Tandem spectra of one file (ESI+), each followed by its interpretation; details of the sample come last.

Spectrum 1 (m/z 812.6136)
184.074 / 100 <C5H15NO4P+>
808.583 / 13
810.592 / 11
809.585 / 9
185.079 / 8
627.532 / 6 <C41H71O4+>
125.002 / 5
186.077 / 5
86.096 / 5 <C5H12N+>
812.620 / 4 <C46H87NO8P+ precursor>
Assignment: Likely formula C46H86NO8P ([M+H]+, ion C46H87NO8P+). Likely class: Glycerophospholipids. Estimated probability 0.97. Observed at 9.5 min.

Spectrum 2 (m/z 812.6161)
184.074 / 100 <C5H15NO4P+>
808.581 / 14
810.598 / 13
809.583 / 10
185.078 / 10
146.983 / 7
125.000 / 6 <C2H6O4P+>
624.507 / 4
812.616 / 4 <C46H87NO8P+ precursor>
186.079 / 4
Assignment: Likely formula C46H86NO8P ([M+H]+, ion C46H87NO8P+). Estimated probability 0.97. Observed at 9.5 min.

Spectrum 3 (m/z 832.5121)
184.074 / 100 <C5H15NO4P+>
828.554 / 19
647.507 / 17
648.504 / 12
829.495 / 11
341.302 / 10
829.560 / 10
361.274 / 8 <C23H37O3+>
830.489 / 7
185.077 / 6
Assignment: Likely formula C46H74NO10P ([M+H]+, ion C46H75NO10P+). Likely class: Glycerophospholipids. Estimated probability 0.91. Observed at 9.6 min.

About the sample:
MS platform: maXis 4G
Run type: blank
Title: Nobel twin study blood plasma
Keywords: blood, serum, twins, NAFLD, Cirrhosis
Accession: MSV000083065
